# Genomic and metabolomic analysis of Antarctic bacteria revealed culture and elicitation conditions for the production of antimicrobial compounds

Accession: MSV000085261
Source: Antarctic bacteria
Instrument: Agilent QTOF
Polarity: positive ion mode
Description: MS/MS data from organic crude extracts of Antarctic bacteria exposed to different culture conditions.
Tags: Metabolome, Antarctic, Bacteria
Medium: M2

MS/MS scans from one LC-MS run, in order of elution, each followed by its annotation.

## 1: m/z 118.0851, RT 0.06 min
53.937   51; 55.931   52; 56.048   196 = C3H6N+ (C2H6O2 lost); 58.064   1000 = C3H8N+ (C2H4O2 lost); 72.937   219
Result: Composition C5H12NO2+; not identified further.

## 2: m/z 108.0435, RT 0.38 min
50.014   642; 51.024   265 = C4H3+ (C2H3NO lost); 52.017   241 = C3H2N+ (C3H4O lost); 53.002   198 = C3HO+ (C3H5N lost); 53.037   535 = C4H5+ (C2HNO lost); 53.996   1000 = C2NO+ (C4H6 lost); 54.040   189; 66.034   254 = C4H4N+ (C2H2O lost); 67.014   106
Result: Composition C6H6NO+; not identified further.

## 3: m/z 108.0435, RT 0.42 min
50.015   1000; 51.021   638 = C4H3+ (C2H3NO lost); 52.018   221; 53.039   267 = C4H5+ (C2HNO lost); 53.996   736 = C2NO+ (C4H6 lost); 55.933   224; 56.052   93; 62.013   84; 63.007   106; 63.024   180 = C5H3+ (CH3NO lost); 67.042   214; 75.008   547; 80.051   447; 81.052   196
Result: Ion C6H6NO+, likely [M+H]+ of C6H5NO; structure open.
Candidates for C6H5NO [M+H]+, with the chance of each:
  6% 5-methylidenepyridin-2-one, C=C1C=CC(=O)N=C1
  5% 3-methylidenepyridin-2-one, C=C1C=CC=NC1=O
  89% other

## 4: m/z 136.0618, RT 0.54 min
50.016   466; 51.011   131; 51.022   852; 52.030   218; 53.037   149; 55.029   620 = C2H3N2+ (C3H3N3 lost); 55.932   260; 55.956   398; 56.013   347; 64.002   141; 65.012   1000 = C3HN2+ (C2H5N3 lost); 75.008   298; 77.038   198; 95.057   134
Result: Composition C5H6N5+; not identified further.

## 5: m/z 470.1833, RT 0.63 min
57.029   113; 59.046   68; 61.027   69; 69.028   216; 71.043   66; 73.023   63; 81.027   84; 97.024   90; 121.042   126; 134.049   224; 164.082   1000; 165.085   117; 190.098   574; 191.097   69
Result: Unassigned.

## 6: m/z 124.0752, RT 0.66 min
50.015   125; 51.021   410 = C4H3+ (C3H7NO lost); 52.030   124; 53.038   1000 = C4H5+ (C3H5NO lost); 53.937   86; 55.931   295; 58.995   196; 62.012   110; 63.020   370; 65.038   130 = C5H5+ (C2H5NO lost); 77.040   102; 79.040   127; 80.049   310 = C5H6N+ (C2H4O lost); 92.044   189
Result: Ion C7H10NO+, likely [M+H]+ of C7H9NO; structure open.

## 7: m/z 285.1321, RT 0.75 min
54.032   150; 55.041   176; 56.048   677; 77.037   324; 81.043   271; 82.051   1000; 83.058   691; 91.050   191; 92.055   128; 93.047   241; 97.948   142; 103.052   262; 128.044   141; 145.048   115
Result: Unknown.

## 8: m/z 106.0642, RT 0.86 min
50.014   477; 51.023   1000 = C4H3+ (C3H5N lost); 52.017   334 = C3H2N+ (C4H6 lost); 73.004   152
Result: Tentative composition C7H8N+.

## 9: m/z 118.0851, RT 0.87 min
50.014   652; 51.023   308 = C4H3+ (CH9NO2 lost); 52.018   1000 = C3H2N+ (C2H10O2 lost); 53.038   140 = C4H5+ (CH7NO2 lost); 53.938   129; 57.932   155; 58.065   485 = C3H8N+ (C2H4O2 lost); 62.016   221; 63.022   304; 64.016   268; 66.020   138; 74.011   130; 75.017   255; 89.034   208
Result: Composition C5H12NO2+; not identified further. Likely class: Carboxylic acids and derivatives.

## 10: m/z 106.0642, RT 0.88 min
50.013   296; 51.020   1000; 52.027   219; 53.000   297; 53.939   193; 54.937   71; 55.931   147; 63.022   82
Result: Unknown.

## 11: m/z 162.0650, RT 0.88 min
51.023   279 = C4H3+; 52.018   1000 = C3H2N+; 53.022   139; 63.021   138 = C5H3+ (C3H5N3O lost); 64.017   941 = C4H2N+ (C4H6N2O lost); 66.033   307 = C4H4N+ (C4H4N2O lost); 66.047   197; 67.038   166; 69.044   274 = C3H5N2+ (C5H3NO lost); 76.016   284; 78.034   283 = C5H4N+ (C3H4N2O lost); 92.036   138; 93.043   136 = C5H5N2+ (C3H3NO lost); 115.054   138
Result: Ion C8H8N3O+, likely [M+H]+ of C8H7N3O; structure open.

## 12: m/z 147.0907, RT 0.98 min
49.999   72; 51.010   1000; 52.002   76; 52.017   191 = C3H2N+ (C6H9N lost); 53.022   62; 64.005   87; 65.022   125; 77.023   442; 78.018   107; 78.029   110; 90.030   71; 101.015   56; 104.033   108; 116.034   60
Result: Composition C9H11N2+; not identified further. Another ion of the same compound would help confirm this.

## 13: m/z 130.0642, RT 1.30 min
50.014   576; 51.022   1000 = C4H3+ (C5H5N lost); 52.026   108; 61.007   63; 62.014   83; 63.022   56 = C5H3+ (C4H5N lost); 74.015   275; 75.017   41; 77.038   101 = C6H5+ phenyl; 80.046   70; 85.005   80
Result: C9H7N, seen as [M+H]+. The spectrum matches Quinoline, c12ccccc1nccc2 (MSI level 2). Class: Organoheterocyclic compounds / Quinolines and derivatives.

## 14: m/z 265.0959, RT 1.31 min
101.036   170; 113.036   231 = C4H5N2O2+; 114.032   211; 140.048   1000 = C10H6N+; 141.052   361; 151.054   408 = C12H7+; 167.058   173; 168.065   153; 177.053   278; 178.063   328 = C13H8N+ (C3H5NO2 lost); 179.067   230; 205.075   864 = C14H9N2+ (C2H4O2 lost); 206.080   362; 218.081   204
Result: Ion C16H13N2O2+, likely [M+H]+ of C16H12N2O2; structure open.
Candidates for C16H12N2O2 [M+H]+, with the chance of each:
  21% Perlolyrine, OCc1ccc(-c2nccc3c2[nH]c2ccccc23)o1
  7% 2-(1H-indolizino[8,7-b]indol-2-yl)acetic acid, O=C(O)CC1=Cn2ccc3c4ccccc4nc-3c2C1
  3% [2-(9H-pyrido[3,4-b]indol-1-yl)furan-3-yl]methanol, OCc1ccoc1-c1nccc2c1[nH]c1ccccc12
  69% other

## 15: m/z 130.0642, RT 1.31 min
50.015   176; 51.022   1000 = C4H3+ (C5H5N lost); 52.026   83; 61.006   47; 62.015   84; 63.022   57 = C5H3+ (C4H5N lost); 64.019   45; 65.024   126; 75.018   69; 77.038   123 = C6H5+ (C3H3N lost); 89.037   83
Result: Level 3: C9H7N | [M+H]+ | Quinoline or isomer | c1ccc2ncccc2c1. Belongs to Organoheterocyclic compounds / Quinolines and derivatives.

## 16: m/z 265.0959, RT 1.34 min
77.038   348 = C6H5+; 115.051   132 = C4H7N2O2+; 128.054   103; 140.047   674; 141.054   202; 151.051   480 = C7H7N2O2+; 167.058   157; 177.058   134; 178.063   279 = C13H8N+ (C3H5NO2 lost); 179.065   161; 205.074   1000 = C14H9N2+ (C2H4O2 lost); 206.079   265; 217.080   188; 218.081   323
Result: Ion C16H13N2O2+, likely [M+H]+ of C16H12N2O2; structure open.
Candidates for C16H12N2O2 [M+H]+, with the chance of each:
  21% Perlolyrine, OCc1ccc(-c2nccc3c2[nH]c2ccccc23)o1
  7% 2-(1H-indolizino[8,7-b]indol-2-yl)acetic acid, O=C(O)CC1=Cn2ccc3c4ccccc4nc-3c2C1
  3% [2-(9H-pyrido[3,4-b]indol-1-yl)furan-3-yl]methanol, OCc1ccoc1-c1nccc2c1[nH]c1ccccc12
  69% other

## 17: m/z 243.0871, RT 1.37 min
51.022   325 = C4H3+; 65.038   179 = C5H5+; 75.024   105; 77.038   1000 = C6H5+; 78.043   177; 89.038   151 = C7H5+; 91.053   117 = C7H7+; 102.033   95 = C7H4N+; 103.052   106 = C8H7+; 104.050   47 = C7H6N+; 116.047   136 = C3H6N3O2+; 117.053   45; 156.056   45 = C9H6N3+ (C3H5NO2 lost)
Result: C12H10N4O2, [M+H]+: lumichrome or an isomer (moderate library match). Cc1cc2nc3nc(O)nc(O)c3nc2cc1C. Belongs to Pteridines and derivatives.

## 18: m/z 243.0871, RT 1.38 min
51.023   298 = C4H3+; 65.038   88 = C5H5+; 74.015   68; 77.038   1000 = C6H5+; 78.044   94; 89.037   110 = C7H5+; 90.033   51 = C6H4N+; 91.054   230 = C7H7+; 101.034   44 = C3H5N2O2+; 102.037   43; 116.046   97 = C3H6N3O2+; 117.055   67; 118.063   48
Result: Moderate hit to lumichrome, Cc1cc2nc3nc(O)nc(O)c3nc2cc1C; C12H10N4O2 as [M+H]+. The formula is firmer than the structure. Class: Organoheterocyclic compounds / Pteridines and derivatives.

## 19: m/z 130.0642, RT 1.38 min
50.014   337; 51.022   1000 = C4H3+ (C5H5N lost); 55.932   41; 62.013   48; 74.015   193
Result: Quinoline, C9H7N, [M+H]+, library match (level 2). SMILES c1ccc2ncccc2c1. Compound class: Quinolines and derivatives.

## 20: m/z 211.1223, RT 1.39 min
63.021   140; 77.038   336 = C6H5+; 88.030   151; 89.036   134; 101.037   211 = C8H5+; 102.045   146; 113.036   208; 114.048   117; 115.055   283 = C9H7+ (C5H8N2 lost); 127.053   823 = C10H7+ (C4H8N2 lost); 128.049   640 = C9H6N+ (C5H9N lost); 154.065   1000 = C11H8N+ (C3H7N lost); 155.067   188; 181.072   177
Result: Ion C14H15N2+, likely [M+H]+ of C14H14N2; structure open.
Candidates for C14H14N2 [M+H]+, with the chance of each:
  41% 1-propyl-9H-pyrido[3,4-b]indole, CCCc1nccc2c1[nH]c1ccccc12
  59% other

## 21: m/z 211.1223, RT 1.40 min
53.037   145 = C4H5+; 63.019   169; 77.039   264 = C6H5+; 89.038   286 = C7H5+; 91.052   250 = C7H7+; 101.036   282; 114.044   153; 115.052   614; 126.043   184; 127.053   1000 = C10H7+ (C4H8N2 lost); 128.055   630; 140.046   243; 154.065   440 = C11H8N+ (C3H7N lost); 181.076   171 = C12H9N2+ (C2H6 lost)
Result: Ion C14H15N2+, likely [M+H]+ of C14H14N2; structure open.
Candidates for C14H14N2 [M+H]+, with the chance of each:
  41% 1-propyl-9H-pyrido[3,4-b]indole, CCCc1nccc2c1[nH]c1ccccc12
  59% other

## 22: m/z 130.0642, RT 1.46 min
50.014   451; 51.022   1000 = C4H3+ (C5H5N lost); 52.026   152; 63.024   180 = C5H3+ (C4H5N lost); 74.015   180; 75.022   62; 76.030   43; 77.037   40; 86.012   41; 89.037   70
Result: Neutral formula C9H7N ([M+H]+); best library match Quinoline, SMILES c1ccc2ncccc2c1. Class: Organoheterocyclic compounds > Quinolines and derivatives.

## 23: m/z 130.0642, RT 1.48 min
50.014   281; 51.022   1000 = C4H3+ (C5H5N lost); 52.026   50; 62.017   48; 63.022   69 = C5H3+ (C4H5N lost); 74.015   143; 75.022   129; 77.037   61 = C6H5+ phenyl
Result: C9H7N, seen as [M+H]+. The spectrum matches Quinoline, c1ccc2ncccc2c1 (MSI level 2). Class: Quinolines and derivatives.

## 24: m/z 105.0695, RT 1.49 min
50.015   1000; 51.022   389 = C4H3+ (C4H6 lost); 62.012   146; 73.006   107; 74.015   187
Result: Composition C8H9+; not identified further.

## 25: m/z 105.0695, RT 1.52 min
50.014   1000; 51.007   116; 51.022   676 = C4H3+ (C4H6 lost); 61.009   103; 62.015   120; 63.022   82 = C5H3+ (C3H6 lost); 74.016   156
Result: Composition C8H9+; not identified further.

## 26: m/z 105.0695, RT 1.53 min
50.015   1000; 51.021   240 = C4H3+ (C4H6 lost); 61.006   100; 62.013   181; 64.024   194
Result: Composition C8H9+; not identified further.

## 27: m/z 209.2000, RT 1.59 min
53.038   316 = C4H5+; 55.053   1000 = C4H7+; 65.039   83 = C5H5+; 70.064   94 = C4H8N+; 86.016   142; 87.022   171; 113.031   69; 115.051   68; 127.053   67; 128.062   182; 128.073   47; 135.089   96; 177.049   75; 181.084   73
Result: Composition C13H25N2+; not identified further.
Candidates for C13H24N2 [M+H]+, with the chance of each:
  11% N,N'-dicyclohexylmethanimidamide, C(=NC1CCCCC1)NC1CCCCC1
  89% other

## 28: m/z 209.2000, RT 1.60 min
53.037   188 = C4H5+; 54.034   269 = C3H4N+; 55.053   1000 = C4H7+; 77.037   347 = C6H5+; 115.049   179; 140.057   128; 166.063   132
Result: Composition C13H25N2+; not identified further.

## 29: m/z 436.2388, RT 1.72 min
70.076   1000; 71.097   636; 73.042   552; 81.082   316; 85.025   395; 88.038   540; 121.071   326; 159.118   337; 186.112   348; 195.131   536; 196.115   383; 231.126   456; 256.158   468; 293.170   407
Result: Unknown.

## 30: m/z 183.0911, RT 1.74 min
51.023   1000 = C4H3+; 53.038   407 = C4H5+; 63.022   703 = C5H3+; 65.038   267 = C5H5+; 77.039   984 = C6H5+; 87.021   210; 88.028   247; 89.037   349 = C7H5+ (C5H6N2 lost); 101.037   459 = C8H5+ (C4H6N2 lost); 102.032   219 = C7H4N+ (C5H7N lost); 102.044   236; 113.037   351 = C9H5+ (C3H6N2 lost); 127.052   392 = C10H7+ (C2H4N2 lost); 164.051   198
Result: Ion C12H11N2+, likely [M+H]+ of C12H10N2; structure open.
Candidates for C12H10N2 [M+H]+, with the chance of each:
  7% 5,10-dihydrophenazine, c1ccc2c(c1)Nc1ccccc1N2
  5% 9H-carbazol-3-amine, Nc1ccc2[nH]c3ccccc3c2c1
  88% other
